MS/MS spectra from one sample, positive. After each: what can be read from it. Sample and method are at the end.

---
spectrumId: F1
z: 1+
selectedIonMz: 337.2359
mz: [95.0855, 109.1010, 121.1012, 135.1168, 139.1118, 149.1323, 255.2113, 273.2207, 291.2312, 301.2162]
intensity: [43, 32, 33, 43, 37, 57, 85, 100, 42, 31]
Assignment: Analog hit: 1-Naphthalenepentanoic acid, decahydro-5-(methoxycarbonyl)-beta,5,8a-trimethyl-2-methylene- | C=C1CCC2C(C)(C(=O)OC)CCCC2(C)C1CCC(C)CC(=O)O | [M+H]+ | delta -14.0157 | -CH2. That gives C20H32O4 ([M+H]+). The scaffold is a hypothesis. Elutes at 333 s.

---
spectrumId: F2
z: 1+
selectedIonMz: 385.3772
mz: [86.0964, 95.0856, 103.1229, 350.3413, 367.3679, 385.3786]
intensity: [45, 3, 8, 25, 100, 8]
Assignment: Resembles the [M+H]+ spectrum of 3-hydroxylauroyl cadaverine (CCCCCCCCCC(O)CC(=O)NCCCCCN, m/z 301.2850); the precursor differs by +C6H12. Formula C23H48N2O2, [M+H]+. Most simply C6H12 more (longer chain), position undetermined. Treat the relationship as a lead only. Elutes at 335 s.

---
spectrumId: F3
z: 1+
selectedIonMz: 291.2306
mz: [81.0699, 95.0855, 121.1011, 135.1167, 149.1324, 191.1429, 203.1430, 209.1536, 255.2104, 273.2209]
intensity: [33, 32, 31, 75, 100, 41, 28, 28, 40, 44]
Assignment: The ion is C19H31O2+. (p = 1.00) Possibly an in-source product of F1. Elutes at 334 s.

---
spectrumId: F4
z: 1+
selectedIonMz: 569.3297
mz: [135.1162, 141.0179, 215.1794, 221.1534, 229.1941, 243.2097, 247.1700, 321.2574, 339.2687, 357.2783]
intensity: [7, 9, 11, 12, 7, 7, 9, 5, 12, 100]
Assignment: Tentative: 23-carboxy-7-hydroxy-24-norcholan-3-yl b-D-glucopyranosiduronic acid (C30H48O10, [M+H]+), CC(CCC(=O)O)C1CCC2C3C(O)CC4CC(OC5OC(C(=O)O)C(O)C(O)C5O)CCC4(C)C3CCC12C, or a close isomer. Alternative with the same formula: CC(CCC(=O)O)C1CCC2C3CCC4CC(OC5OC(C(=O)O)C(O)C(O)C5O)CCC4(C)C3CC(O)C12C. Elutes at 330 s.

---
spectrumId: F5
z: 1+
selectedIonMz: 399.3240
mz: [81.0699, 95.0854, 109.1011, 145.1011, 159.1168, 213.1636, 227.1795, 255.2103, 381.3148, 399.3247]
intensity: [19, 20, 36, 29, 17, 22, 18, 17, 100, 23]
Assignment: Level 3: related to the [M+H-2H2O]+ ion of Lithocholic acid, CC(CCC(=O)O)C1CCC2C3CCC4CC(O)CCC4(C)C3CCC12C, with +C3H6O (+58.0419 Da). Ion formula C27H43O2+. The formula is firmer than the structure. Elutes at 349 s.

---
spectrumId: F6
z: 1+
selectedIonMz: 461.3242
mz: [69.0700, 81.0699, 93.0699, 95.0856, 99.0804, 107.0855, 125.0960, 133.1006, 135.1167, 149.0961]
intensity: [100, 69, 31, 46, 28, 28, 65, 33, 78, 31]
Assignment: The ion is C28H45O5+. (p = 0.98). Elutes at 348 s.
Ranked candidates for C28H44O5 [M+H]+: Epihippuristanol 11-One, CC1CC2(OC3CC4C5CCC6CC(O)CCC6(C)C5C(=O)CC4(C)C3C2(C)O)OC1(C)C, p=0.06; CC1CCC2(OC1)OC1CC3C4CC(O)C5(C)CC(O)CCC5(C)C4CC(=O)C3(C)C1C2C, p=0.05; something else, p=0.89

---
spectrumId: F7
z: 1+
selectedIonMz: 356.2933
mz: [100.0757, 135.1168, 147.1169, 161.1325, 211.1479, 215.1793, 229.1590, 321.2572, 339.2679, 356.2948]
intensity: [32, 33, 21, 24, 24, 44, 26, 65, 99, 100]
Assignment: The ion is C24H38NO+. (p = 0.99). Elutes at 357 s.

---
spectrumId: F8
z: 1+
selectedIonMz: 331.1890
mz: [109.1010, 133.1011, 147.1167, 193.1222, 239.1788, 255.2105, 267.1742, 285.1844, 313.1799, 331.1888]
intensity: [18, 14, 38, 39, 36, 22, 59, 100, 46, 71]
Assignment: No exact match. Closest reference: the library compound, C=CC1(C)CC(O)C2(CCC3C(C)(C(=O)O)CCCC3(C)C2=O)C1 ([M+H]+ 335.2217), shifted by -4.0313 (-H4). Ion C20H27O4+, neutral C20H26O4. Treat the relationship as a lead only. Elutes at 348 s.

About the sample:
Source: Mandrillus sphinx
Acquired on: Q Exactive
Preparation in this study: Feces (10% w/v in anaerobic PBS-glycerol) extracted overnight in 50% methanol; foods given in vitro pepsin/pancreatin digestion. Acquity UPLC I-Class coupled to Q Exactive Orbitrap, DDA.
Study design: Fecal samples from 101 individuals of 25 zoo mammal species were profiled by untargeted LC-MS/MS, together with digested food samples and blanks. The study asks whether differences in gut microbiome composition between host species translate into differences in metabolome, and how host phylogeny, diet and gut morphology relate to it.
Method: LC-MS/MS, Q Exactive, DDA
Material: feces
Extract: 50% methanol
Title: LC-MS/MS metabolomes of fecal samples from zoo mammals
Tags: Feces
